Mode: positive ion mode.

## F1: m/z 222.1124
Abundant (> 33 %): 222.112 [C12H16NO3+ (precursor)]. Less abundant (8–33 %): 194.117 [C11H16NO2+ loss of CO]. Low abundance (≤ 8 %): 105.034 [C7H5O+ loss of C5H11NO2], 134.060 [C8H8NO+ loss of C4H8O2], 135.081, 136.076 [C8H10NO+ loss of C4H6O2], 148.039 [C8H6NO2+ loss of C4H10O], 148.075, 148.112 [C10H14N+ loss of C2H2O3], 149.096 [C10H13O+ loss of C2H3NO2], 162.054, 162.090, 162.128, 176.069, 176.106, 177.091 [C11H13O2+ loss of CH3NO], 177.110, 178.086 [C10H12NO2+ loss of C2H4O], 178.122 [C11H16NO+ loss of CO2], 180.102 [C10H14NO2+ loss of C2H2O], 190.050, 190.086 [C11H12NO2+ loss of CH4O], 190.122, 194.080, 204.065, 204.102 [C12H14NO2+ loss of H2O], 204.138, 205.085.
Call: Ion formula C12H16NO3+; adduct and structure open. Confidence 1.00. Elutes at 286 s.

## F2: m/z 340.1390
Abundant (> 33 %): 99.044 [C5H7O2+], 262.108 [C14H16NO4+ loss of C2H6O3], 308.114 [C15H18NO6+ loss of CH4O], 322.130 [C16H20NO6+ loss of H2O], 340.141 [C16H22NO7+ (precursor)]. Less abundant (8–33 %): 87.045 [C4H7O2+], 101.060 [C5H9O2+], 124.076 [C7H10NO+], 125.079, 141.055 [C7H9O3+ loss of C9H13NO4], 180.138 [C11H18NO+ loss of C5H4O6], 234.112, 244.096, 248.092 [C13H14NO4+ loss of C3H8O3], 259.133, 266.102, 276.124 [C15H18NO4+ loss of CH2O2 + H2O], 280.119 [C14H18NO5+ loss of C2H4O2], 290.103 [C15H16NO5+ loss of CH6O2], 290.138, 294.134 [C15H20NO5+ loss of CH2O2], 304.120, 305.102 [C16H17O6+ loss of H2O + NH3], 305.139, 322.166, 322.202, 323.114, 323.153.
Call: Ion formula C16H22NO7+; adduct and structure open. Confidence 0.99. Elutes at 272 s.

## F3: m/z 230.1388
Abundant (> 33 %): 99.046, 195.101 [C11H15O3+ loss of H2O + NH3], 213.112 [C11H17O4+ loss of NH3]. Less abundant (8–33 %): 97.066, 107.086 [C8H11+ loss of C3H9NO4], 109.065 [C7H9O+ loss of C4H11NO3], 135.080 [C9H11O+ loss of C2H9NO3], 137.060 [C8H9O2+ loss of C3H11NO2], 149.096 [C10H13O+ loss of CH7NO3], 153.091 [C9H13O2+ loss of C2H7NO2], 163.075 [C10H11O2+ loss of CH9NO2], 170.117 [C9H16NO2+ loss of C2H4O2], 177.091 [C11H13O2+ loss of 2 H2O + NH3], 181.086 [C10H13O3+ loss of CH7NO], 198.112 [C10H16NO3+ loss of CH4O], 199.096 [C10H15O4+ loss of CH5N], 212.128 [C11H18NO3+ loss of H2O]. Low abundance (≤ 8 %): 81.072, 93.072, 121.065 [C8H9O+ loss of C3H11NO3], 130.123, 152.107 [C9H14NO+ loss of C2H6O3], 167.107 [C10H15O2+ loss of CH5NO2], 180.101 [C10H14NO2+ loss of CH6O2], 202.085, 212.162, 212.991, 230.136.
Call: Ion formula C11H20NO4+; adduct and structure open. Class: Lactones. Confidence 1.00. Elutes at 280 s.

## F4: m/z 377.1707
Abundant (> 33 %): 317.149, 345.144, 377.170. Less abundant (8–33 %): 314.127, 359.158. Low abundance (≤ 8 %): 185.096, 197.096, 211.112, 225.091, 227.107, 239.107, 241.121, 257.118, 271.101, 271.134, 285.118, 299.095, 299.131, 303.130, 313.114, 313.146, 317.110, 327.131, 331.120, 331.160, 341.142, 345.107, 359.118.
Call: Not annotated. Elutes at 278 s.

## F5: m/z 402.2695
Abundant (> 33 %): 89.060 [C4H9O2+], 133.086 [C6H13O3+]. Less abundant (8–33 %): 177.112 [C8H17O4+], 385.243. Low abundance (≤ 8 %): 87.045 [C4H7O2+], 103.076, 107.070, 131.070, 147.101 [C7H15O3+], 175.096, 191.127 [C9H19O4+], 195.123, 221.138, 235.154, 239.149, 279.180, 283.175, 289.107, 303.122, 307.117, 321.096, 321.133, 335.112, 339.144, 349.128, 367.100, 367.138, 385.148.
Call: Ion C17H40NO9+, likely [M+NH4]+ of C17H36O9; structure open. Class: Organooxygen compounds. Confidence 0.99. Elutes at 282 s.

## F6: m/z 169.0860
Abundant (> 33 %): 81.070 [C6H9+ loss of C3H4O3], 109.065 [C7H9O+ loss of C2H4O2]. Less abundant (8–33 %): 111.044 [C6H7O2+ loss of C3H6O], 123.081 [C8H11O+ loss of CH2O2], 127.075 [C7H11O2+ loss of C2H2O]. Low abundance (≤ 8 %): 79.055 [C6H7+ loss of C3H6O3], 95.050 [C6H7O+ loss of C3H6O2], 95.086, 109.101, 111.081, 137.060 [C8H9O2+ loss of CH4O], 141.091, 151.075 [C9H11O2+ loss of H2O], 169.086 [C9H13O3+ (precursor)].
Call: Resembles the [M+H-H2O]+ spectrum of Vanylglycol (COc1cc(C(O)CO)ccc1O, m/z 167.0703); the precursor differs by +H2. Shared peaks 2, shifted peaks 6. Ion formula C9H13O3+. Suggests two more hydrogens (a reduced form). The scaffold is a hypothesis. Elutes at 277 s.

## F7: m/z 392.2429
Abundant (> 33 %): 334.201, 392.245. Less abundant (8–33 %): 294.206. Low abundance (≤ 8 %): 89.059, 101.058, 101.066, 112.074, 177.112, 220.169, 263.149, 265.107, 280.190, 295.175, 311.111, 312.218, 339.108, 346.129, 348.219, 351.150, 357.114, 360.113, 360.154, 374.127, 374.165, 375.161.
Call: Unassigned. Elutes at 271 s.

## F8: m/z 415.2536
Abundant (> 33 %): 89.060 [C4H9O2+], 133.086 [C6H13O3+]. Less abundant (8–33 %): 177.112 [C8H17O4+]. Low abundance (≤ 8 %): 87.045 [C4H7O2+], 107.070 [C4H11O3+], 130.086, 131.070 [C6H11O3+], 221.138 [C10H21O5+ loss of C8H18O5], 239.148 [C10H23O6+ loss of C8H16O4], 371.228 [C16H35O9+ loss of C2H4O], 415.254 [C18H39O10+ (precursor)].
Call: Formula C18H38O10, ion [M+H]+. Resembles Nonaethylene glycol (OCCOCCOCCOCCOCCOCCOCCOCCOCCO) but not peak for peak; possibly an isomer. Class: Organooxygen compounds. Elutes at 269 s.

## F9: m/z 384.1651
Abundant (> 33 %): 131.034 [C5H7O4+], 159.029 [C6H7O5+], 179.034 [C9H7O4+], 191.055 [C7H11O6+ loss of C11H15NO2], 239.055 [C11H11O6+ loss of C7H15NO2], 349.128, 367.140 [C18H23O8+ loss of NH3], 384.168 [C18H26NO8+ (precursor)]. Less abundant (8–33 %): 127.039 [C6H7O3+], 131.070 [C6H11O3+], 183.065 [C9H11O4+], 195.029 [C9H7O5+ loss of C9H19NO3], 285.060, 288.123 [C16H18NO4+ loss of C2H8O4], 299.075, 303.122, 306.097 [C15H16NO6+ loss of C3H10O2], 307.127, 310.128, 320.114 [C16H18NO6+ loss of C2H8O2], 321.133 [C17H21O6+ loss of CH5NO2], 331.117, 334.129 [C17H20NO6+ loss of CH6O2], 338.125 [C16H20NO7+ loss of C2H6O], 352.103, 352.139 [C17H22NO7+ loss of CH4O], 366.118, 366.155 [C18H24NO7+ loss of H2O].
Call: Ion formula C18H26NO8+; adduct and structure open. Confidence 1.00. Elutes at 274 s.

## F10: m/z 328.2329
Abundant (> 33 %): 89.060 [C4H9O2+], 133.086 [C6H13O3+ loss of C8H21NO4], 311.206. Less abundant (8–33 %): 103.076 [C5H11O2+], 147.101 [C7H15O3+ loss of C7H19NO4], 191.128. Low abundance (≤ 8 %): 85.065, 87.045 [C4H7O2+], 101.060, 107.071, 131.070, 151.096, 161.117, 177.112 [C8H17O4+ loss of C6H17NO3], 195.123, 205.143, 209.138 [C9H21O5+ loss of C5H13NO2], 235.154, 250.107, 253.164, 265.107, 278.102, 293.101, 293.138, 296.112, 310.129, 311.112, 311.148.
Call: Ion C14H34NO7+, likely [M+NH4]+ of C14H30O7; structure open. Class: Organooxygen compounds. Confidence 1.00. Elutes at 276 s.
Structure candidates for C14H30O7 [M+NH4]+, most likely first: OCCCOCCOCCOCCOCCOCCCO, p=0.10; OCCCOCCCOCCOCCOCCOCCO (in silico), p=0.05; CC(O)COC(C)COCCOCCOCCOCCO (in silico), p=0.04; none of these, p=0.81

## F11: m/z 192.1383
Abundant (> 33 %): 119.049 [C8H7O+ loss of C4H11N], 192.138 [C12H18NO+ (precursor)]. Less abundant (8–33 %): 178.050. Low abundance (≤ 8 %): 91.055, 100.076 [C5H10NO+ loss of C7H8], 109.065, 128.019.
Call: Ion formula C12H18NO+; adduct and structure open. Class: Benzene and substituted derivatives. Confidence 1.00. Elutes at 279 s.

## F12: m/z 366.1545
Abundant (> 33 %): 334.129 [C17H20NO6+ loss of CH4O], 348.146 [C18H22NO6+ loss of H2O], 366.155 [C18H24NO7+ (precursor)]. Less abundant (8–33 %): 274.108 [C15H16NO4+ loss of C3H8O3], 288.123 [C16H18NO4+ loss of C2H6O3], 302.103 [C16H16NO5+ loss of C2H8O2], 302.140 [C17H20NO4+ loss of CH2O2 + H2O], 304.967, 306.135 [C16H20NO5+ loss of C2H4O2], 316.117, 317.114, 320.150 [C17H22NO5+ loss of CH2O2], 330.135 [C18H20NO5+ loss of 2 H2O], 348.107, 348.180, 348.217, 349.130 [C18H21O7+ loss of NH3]. Low abundance (≤ 8 %): 169.050 [C8H9O4+ loss of C10H15NO3], 256.097 [C15H14NO3+ loss of C3H10O4], 260.092 [C14H14NO4+ loss of C4H10O3], 260.129 [C15H18NO3+ loss of C3H6O4], 270.114 [C16H16NO3+ loss of C2H8O4], 274.144 [C16H20NO3+ loss of C2H4O4], 288.088 [C15H14NO5+ loss of C3H10O2], 292.119 [C15H18NO5+ loss of C3H6O2], 320.114 [C16H18NO6+ loss of C2H6O], 331.117, 334.092.
Call: Ion formula C18H24NO7+; adduct and structure open. Confidence 1.00. Elutes at 286 s.

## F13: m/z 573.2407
Abundant (> 33 %): 144.066 [C6H10NO3+], 150.055 [C8H8NO2+], 182.081 [C9H12NO3+], 210.076 [C10H12NO4+], 269.113 [C12H17N2O5+]. Less abundant (8–33 %): 84.045 [C4H6NO+], 122.060 [C7H8NO+], 209.092 [C10H13N2O3+], 227.102 [C10H15N2O4+], 255.097 [C11H15N2O5+], 287.124 [C12H19N2O6+], 353.134 [C16H21N2O7+], 370.161 [C16H24N3O7+], 481.193 [C21H29N4O9+ loss of C3H8O3], 496.193 [C22H30N3O10+ loss of C2H7NO2], 513.219 [C22H33N4O10+ loss of C2H4O2], 541.215 [C23H33N4O11+ loss of CH4O], 573.245 [C24H37N4O12+ (precursor)]. Low abundance (≤ 8 %): 116.071 [C5H10NO2+], 161.092 [C6H13N2O3+], 195.077, 237.088, 270.097 [C12H16NO6+], 272.123, 293.113, 430.182 [C18H28N3O9+ loss of C6H9NO3], 436.171 [C20H26N3O8+ loss of C4H11NO4], 464.166 [C21H26N3O9+ loss of C3H11NO3].
Call: Ion formula C24H37N4O12+; adduct and structure open. Class: Carboxylic acids and derivatives. Confidence 0.91. Elutes at 279 s.

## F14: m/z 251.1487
Abundant (> 33 %): 101.060 [C5H9O2+ loss of C6H14O4]. Less abundant (8–33 %): 89.060 [C4H9O2+ loss of C7H14O4], 113.060 [C6H9O2+ loss of C5H14O4], 133.086 [C6H13O3+ loss of C5H10O3], 219.123 [C10H19O5+ loss of CH4O]. Low abundance (≤ 8 %): 87.045, 91.055, 117.055, 178.122, 205.121, 206.117, 208.133, 233.165, 234.112.
Call: Ion C11H23O6+, likely [M+H]+ of C11H22O6; structure open. Class: Organooxygen compounds. Confidence 0.94. Elutes at 282 s.

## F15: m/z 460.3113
Abundant (> 33 %): 89.060 [C4H9O2+], 133.086 [C6H13O3+], 177.112 [C8H17O4+], 415.253. Less abundant (8–33 %): 460.312 [C20H46NO10+ (precursor)]. Low abundance (≤ 8 %): 87.045 [C4H7O2+], 107.070, 131.070, 175.096, 221.138 [C10H21O5+], 239.148, 283.174, 301.107, 327.201 [C14H31O8+ loss of C6H15NO2], 329.102, 347.112, 361.128, 365.123, 371.227, 375.108, 379.100, 379.139, 389.120, 393.120, 397.155, 407.132, 425.148, 443.157.
Call: Ion C20H46NO10+, likely [M+NH4]+ of C20H42O10; structure open. Class: Organooxygen compounds. Confidence 0.95. Elutes at 269 s.

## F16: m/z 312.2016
Abundant (> 33 %): 87.045 [C4H7O2+]. Less abundant (8–33 %): 131.070 [C6H11O3+ loss of C7H19NO4], 175.096, 263.149, 312.201 [C13H30NO7+ (precursor)]. Low abundance (≤ 8 %): 86.061, 89.060 [C4H9O2+], 113.060, 133.086, 157.086, 219.122, 280.175, 294.097, 294.134.
Call: Ion C13H30NO7+, likely [M+NH4]+ of C13H26O7; structure open. Class: Organooxygen compounds. Confidence 0.99. Elutes at 277 s.
Structure candidates for C13H26O7 [M+NH4]+, most likely first: COCCOCCOCCOCCOCCOC(C)=O, p=0.18; 2-methoxy-1,4,7,10,13,16-hexaoxacyclooctadecane, COC1COCCOCCOCCOCCOCCO1, p=0.07; COCCOCCOCCOCCOCCOCC=O, p=0.03; none of these, p=0.72

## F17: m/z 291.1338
Abundant (> 33 %): 245.129 [C14H17N2O2+ loss of CH2O2], 273.123 [C15H17N2O3+ loss of H2O], 291.134 [C15H19N2O4+ (precursor)]. Less abundant (8–33 %): 124.076 [C7H10NO+ loss of C8H9NO3], 246.112 [C14H16NO3+ loss of CH3NO], 259.108 [C14H15N2O3+ loss of CH4O], 274.107. Low abundance (≤ 8 %): 136.076 [C8H10NO+ loss of C7H9NO3], 143.086 [C11H11+ loss of C4H8N2O4], 146.060 [C9H8NO+ loss of C6H11NO3], 157.101 [C12H13+ loss of C3H6N2O4], 159.117 [C12H15+ loss of C3H4N2O4], 162.091 [C10H12NO+ loss of C5H7NO3], 171.117 [C13H15+ loss of C2H4N2O4], 185.095, 187.112 [C13H15O+ loss of C2H4N2O3], 189.090, 200.107 [C13H14NO+ loss of C2H5NO3], 202.123 [C13H16NO+ loss of C2H3NO3], 203.082 [C11H11N2O2+ loss of C4H8O2], 203.107 [C13H15O2+ loss of C2H4N2O2], 228.102 [C14H14NO2+ loss of CH5NO2], 230.118 [C14H16NO2+ loss of CH3NO2], 231.113 [C13H15N2O2+ loss of C2H4O2], 241.098 [C14H13N2O2+ loss of CH6O2], 247.145 [C14H19N2O2+ loss of CO2], 259.144, 273.158.
Call: Ion formula C15H19N2O4+; adduct and structure open. Confidence 1.00. Elutes at 272 s.

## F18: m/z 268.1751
Abundant (> 33 %): 101.060 [C5H9O2+ loss of C6H17NO4]. Less abundant (8–33 %): 89.060 [C4H9O2+ loss of C7H17NO4], 133.086 [C6H13O3+ loss of C5H13NO3], 219.122 [C10H19O5+ loss of CH7NO]. Low abundance (≤ 8 %): 87.045, 113.060 [C6H9O2+ loss of C5H17NO4], 162.090, 166.050, 190.085, 204.100, 208.096, 222.112, 236.091, 236.125, 250.108, 250.144, 250.180, 251.148.
Call: Ion C11H26NO6+, likely [M+NH4]+ of C11H22O6; structure open. Confidence 0.99. Elutes at 283 s.

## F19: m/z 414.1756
Abundant (> 33 %): 319.118 [C17H19O6+ loss of C2H9NO3], 333.133 [C18H21O6+ loss of CH7NO3], 351.145 [C18H23O7+ loss of CH5NO2], 361.128 [C19H21O7+ loss of 2 H2O + NH3], 379.139 [C19H23O8+ loss of H2O + NH3], 397.149 [C19H25O9+ loss of NH3], 414.178 [C19H28NO9+ (precursor)]. Less abundant (8–33 %): 245.117 [C15H17O3+ loss of C4H11NO6], 255.101, 259.096, 273.112 [C16H17O4+ loss of C3H11NO5], 287.128 [C17H19O4+ loss of C2H9NO5], 301.107 [C17H17O5+ loss of C2H11NO4], 305.102 [C16H17O6+ loss of C3H11NO3], 315.122, 333.096, 337.130, 343.117, 347.112, 351.107, 361.165, 364.099, 365.125 [C18H21O8+ loss of CH7NO], 379.100, 382.114, 396.128, 396.169, 397.111.
Call: Ion C19H28NO9+, likely [M+NH4]+ of C19H24O9; structure open. Confidence 0.93. Elutes at 279 s.

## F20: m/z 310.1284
Abundant (> 33 %): 138.091 [C8H12NO+ loss of C7H8O5], 278.103 [C14H16NO5+ loss of CH4O], 292.119 [C15H18NO5+ loss of H2O], 310.129 [C15H20NO6+ (precursor)]. Less abundant (8–33 %): 133.101 [C10H13+ loss of C5H7NO6], 139.039 [C7H7O3+ loss of C8H13NO3], 190.085, 204.101, 218.080, 218.116, 232.097 [C13H14NO3+ loss of C2H6O3], 232.132, 246.112 [C14H16NO3+ loss of CH2O2 + H2O], 250.107, 251.112, 260.093 [C14H14NO4+ loss of CH6O2], 260.129, 264.124 [C14H18NO4+ loss of CH2O2], 264.160, 264.196, 274.109, 278.068, 278.140, 278.176, 292.083, 292.155, 292.191, 293.147.
Call: Ion formula C15H20NO6+; adduct and structure open. Confidence 1.00. Elutes at 284 s.

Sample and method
Species named by the depositors: Microbiota
Mass spectrometer: Q Exactive
Material: coral reef dissolved organic matter
Method: Q Exactive
Dataset: 190325 TX CU18 MCSMAC MeOH H20 FA
Accession: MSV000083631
